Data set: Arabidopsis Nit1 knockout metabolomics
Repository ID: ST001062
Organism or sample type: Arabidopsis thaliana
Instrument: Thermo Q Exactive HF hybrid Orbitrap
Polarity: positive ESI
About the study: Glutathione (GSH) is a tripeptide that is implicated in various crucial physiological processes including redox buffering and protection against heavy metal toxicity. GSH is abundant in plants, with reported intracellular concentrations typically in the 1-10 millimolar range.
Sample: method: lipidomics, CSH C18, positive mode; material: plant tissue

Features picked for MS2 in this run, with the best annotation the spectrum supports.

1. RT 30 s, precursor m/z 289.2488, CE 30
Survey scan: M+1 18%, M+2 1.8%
81.070  2
163.148  4 "C12H19+"
180.175  7 "C12H22N+"
181.158  3
198.185  3
215.935  3
226.180  100 "C13H24NO2+"
244.191  9 "C13H26NO3+"
Annotation: Ion formula probably C15H33N2O3+. Estimated probability 0.61.

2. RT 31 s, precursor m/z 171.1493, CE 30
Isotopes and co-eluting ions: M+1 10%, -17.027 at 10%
72.045  33 "C3H6NO+"
83.086  8 "C6H11+"
89.071  57 "C3H9N2O+"
171.149  100 "C9H19N2O+ precursor"
Annotation: C9H19N2O+; most likely C9H18N2O as [M+H]+. No structure assigned. Estimated probability 0.90.
Possible structures for C9H18N2O [M+H]+ (probability): 3-Cyclohexyl-1,1-dimethylurea, CN(C)C(=O)NC1CCCCC1 0.28; none of these 0.72

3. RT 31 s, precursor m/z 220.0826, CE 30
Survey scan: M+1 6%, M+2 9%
95.086  6 "C7H11+"
97.101  33 "C7H13+"
112.112  4 "C7H14N+"
114.037  7 "C5H8NS+"
122.097  6 "C8H12N+"
123.104  35
147.084  13 "C7H15OS+"
156.084  100 "C8H14NS+"
161.100  4
220.083  86 "C9H18NOS2+ precursor"
Annotation: Level 3: C9H17NOS2 | [M+H]+ | 7-Methylsulfinylheptyl isothiocyanate or isomer | CS(=O)CCCCCCCN=C=S. Belongs to Organosulfur compounds > Sulfoxides.

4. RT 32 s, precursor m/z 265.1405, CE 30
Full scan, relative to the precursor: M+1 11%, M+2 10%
97.101  9 "C7H13+"
123.104  5
147.084  3
156.084  33 "C8H14NS+"
220.083  100 "C9H18NOS2+"
220.178  3
265.143  2 "C11H25N2OS2+ precursor"
Annotation: Ion formula probably C11H25N2OS2+. This ion alone may not settle the call. Estimated probability 0.70.

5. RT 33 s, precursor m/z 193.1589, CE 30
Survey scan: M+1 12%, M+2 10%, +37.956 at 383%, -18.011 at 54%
81.070  21 "C6H9+"
93.070  16 "C7H9+"
95.086  36 "C7H11+"
109.101  24 "C8H13+"
119.086  26 "C9H11+"
133.101  29 "C10H13+"
135.117  16 "C10H15+"
149.133  20 "C11H17+"
175.148  89 "C13H19+"
193.159  100 "C13H21O+ precursor"
Annotation: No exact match. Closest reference: 12-Hydroxy lauric acid, O=C(O)CCCCCCCCCCCO ([M+H-2H2O]+ 181.1587), shifted by +12.0000 (+C). Ion formula C13H21O+. Treat the relationship as a lead only.

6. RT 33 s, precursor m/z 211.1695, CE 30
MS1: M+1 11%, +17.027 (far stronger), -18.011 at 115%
81.070  46 "C6H9+"
83.086  44 "C6H11+"
95.086  100 "C7H11+"
97.101  27 "C7H13+"
109.101  63 "C8H13+"
119.086  29
133.101  31 "C10H13+"
175.148  76 "C13H19+"
193.159  31 "C13H21O+"
211.169  22 "C13H23O2+ precursor"
Annotation: Composition C13H23O2+; not identified further. Estimated probability 1.00.

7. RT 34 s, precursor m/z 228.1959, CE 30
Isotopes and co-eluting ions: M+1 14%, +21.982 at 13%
81.070  40 "C6H9+"
83.086  42 "C6H11+"
95.086  100 "C7H11+"
97.101  29 "C7H13+"
109.101  64 "C8H13+"
133.101  16 "C10H13+"
175.148  71 "C13H19+"
193.159  39 "C13H21O+"
211.169  14 "C13H23O2+"
228.196  21 "C13H26NO2+ precursor"
Annotation: Composition C13H26NO2+; not identified further. Likely class: Fatty Acyls. Estimated probability 1.00.

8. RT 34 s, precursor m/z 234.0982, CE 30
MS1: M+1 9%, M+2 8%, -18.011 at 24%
102.037  5
109.101  4
111.117  5
114.037  16 "C5H8NS+"
128.053  7 "C6H10NS+"
136.112  6 "C9H14N+"
137.120  19
161.100  12 "C8H17OS+"
170.100  91 "C9H16NS+"
234.098  100 "C10H20NOS2+ precursor"
Annotation: C10H19NOS2, [M+H]+: 1-isothiocyanato-8-methanesulfinyloctane or an isomer (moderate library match). CS(=O)CCCCCCCCN=C=S. Compound class: Organosulfur compounds / Sulfoxides.

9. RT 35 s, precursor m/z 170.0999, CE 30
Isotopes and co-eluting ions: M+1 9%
86.993  1
102.038  1 "C4H8NS+"
105.003  1
108.081  1 "C7H10N+"
114.037  3 "C5H8NS+"
128.019  1
128.053  1 "C6H10NS+"
136.112  1 "C9H14N+"
137.120  4
170.100  100 "C9H16NS+ precursor"
Annotation: Composition C9H16NS+; not identified further. May be an in-source fragment. Estimated probability 0.97.

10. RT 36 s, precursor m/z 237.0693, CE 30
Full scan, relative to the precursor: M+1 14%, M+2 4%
71.990  10 "C2H2NS+"
98.060  22 "C5H8NO+"
106.029  61 "C6H4NO+"
114.037  90 "C5H8NS+"
124.039  36 "C6H6NO2+"
140.017  14 "C6H6NOS+"
171.103  9
173.099  7
177.102  17 "C10H13N2O+"
237.070  100 "C11H13N2O2S+ precursor"
Annotation: C11H13N2O2S+; most likely C11H12N2O2S as [M+H]+. No structure assigned. Likely class: Pyridines and derivatives. Estimated probability 0.88.
Possible structures for C11H12N2O2S [M+H]+ (probability): O=C(OC(=S)N1CCCC1)c1cccnc1 (in silico) 0.14; O=C(OCCCCN=C=S)c1cccnc1 (in silico) 0.04; O=C([O-])c1ccc[n+](CCCCN=C=S)c1 (in silico) 0.03; none of these 0.79

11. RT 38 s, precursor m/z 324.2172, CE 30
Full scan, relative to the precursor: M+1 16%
88.076  61 "C4H10NO+"
95.085  6 "C7H11+"
113.097  8 "C7H13O+"
114.056  6 "C5H8NO2+"
149.024  100 "C8H5O3+"
195.139  23 "C12H19O2+"
205.086  8
250.142  18
278.211  21 "C17H28NO2+"
306.208  25
Annotation: Composition C18H30NO4+; not identified further. Estimated probability 0.99.

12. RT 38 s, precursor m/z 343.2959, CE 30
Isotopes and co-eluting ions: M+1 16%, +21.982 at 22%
240.232  100 "C15H30NO+"
Annotation: Composition C19H39N2O3+; not identified further. Estimated probability 1.00.

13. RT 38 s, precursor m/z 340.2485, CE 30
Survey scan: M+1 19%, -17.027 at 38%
95.086  80 "C7H11+"
113.096  13 "C7H13O+"
121.101  12
135.081  7 "C9H11O+"
161.096  7 "C11H13O+"
181.122  13 "C11H17O2+"
209.117  16 "C12H17O3+"
229.159  12 "C16H21O+"
287.201  38 "C19H27O2+"
305.211  100 "C19H29O3+"
Annotation: Composition C19H34NO4+; not identified further. Estimated probability 1.00.

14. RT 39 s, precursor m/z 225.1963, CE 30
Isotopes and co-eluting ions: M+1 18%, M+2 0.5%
83.086  3 "C6H11+ (*C1CCCCC1)"
100.112  26 "C6H14N+ (*NC1CCCCC1)"
143.118  5 "C7H15N2O+ (*NC(=O)NC1CCCCC1)"
225.196  100 "C13H25N2O+ precursor"
Annotation: C13H24N2O, seen as [M+H]+; assigned to Dicyclohexylurea, O=C(NC1CCCCC1)NC1CCCCC1. Likely class: Organic carbonic acids and derivatives. Estimated probability 0.98.
Possible structures for C13H24N2O [M+H]+ (probability): Dicyclohexylurea, O=C(NC1CCCCC1)NC1CCCCC1 0.98; none of these 0.02

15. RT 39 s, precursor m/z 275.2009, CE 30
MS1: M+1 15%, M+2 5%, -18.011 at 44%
119.086  30 "C9H11+"
121.101  35
133.101  29 "C10H13+"
135.081  47 "C9H11O+"
157.101  33 "C12H13+"
159.117  41 "C12H15+"
173.133  100 "C13H17+"
199.148  32 "C15H19+"
257.190  54 "C18H25O+"
275.201  81 "C18H27O2+ precursor"
Annotation: Composition C18H27O2+; not identified further. Estimated probability 1.00.

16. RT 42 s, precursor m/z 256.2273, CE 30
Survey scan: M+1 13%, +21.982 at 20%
81.070  69 "C6H9+"
83.086  55 "C6H11+"
95.086  100 "C7H11+"
97.101  77 "C7H13+"
109.101  59 "C8H13+"
121.101  38
123.117  28 "C9H15+"
203.180  64 "C15H23+"
221.190  41 "C15H25O+"
256.228  42 "C15H30NO2+ precursor"
Annotation: Composition C15H30NO2+; not identified further. Estimated probability 0.99.

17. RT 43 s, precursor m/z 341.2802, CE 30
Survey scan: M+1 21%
83.086  6 "C6H11+"
100.112  32 "C6H14N+"
198.185  74 "C12H24NO+"
216.196  100 "C12H26NO2+"
242.175  2 "C13H24NO3+"
323.270  14 "C19H35N2O2+"
341.280  23 "C19H37N2O3+ precursor"
Annotation: [M+H]+, C19H36N2O3, O=C(O)CCCCCCCCCCCN=C(O)NC1CCCCC1, CUDA (internal standard) [level 2] The spectrum does not place double bonds or branches. (Fatty Acyls)

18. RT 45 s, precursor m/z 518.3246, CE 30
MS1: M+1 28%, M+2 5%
86.097  10 "C5H12N+"
104.107  16 "C5H14NO+"
125.000  4 "C2H6O4P+"
184.074  100 "C5H15NO4P+"
500.313  3
518.324  11 "C26H49NO7P+ precursor"
Annotation: lysophosphatidylcholine; LPC 18:3; C26H48NO7P; [M+H]+.

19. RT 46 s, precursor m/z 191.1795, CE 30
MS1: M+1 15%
83.086  13 "C6H11+"
91.054  6 "C7H7+"
93.070  16 "C7H9+"
105.070  5 "C8H9+"
107.086  36 "C8H11+"
119.086  18 "C9H11+"
121.101  27
135.117  100 "C10H15+"
149.133  11 "C11H17+"
191.180  34 "C14H23+ precursor"
Annotation: Composition C14H23+; not identified further. May be an in-source fragment. Estimated probability 1.00.

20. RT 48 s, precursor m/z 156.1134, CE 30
84.081  16 "C5H10N+"
111.092  100 "C6H11N2+"
112.076  5 "C6H10NO+"
156.114  17 "C7H14N3O+ precursor"
Annotation: Composition C7H14N3O+; not identified further. Likely class: Carboxylic acids and derivatives. Estimated probability 0.98.
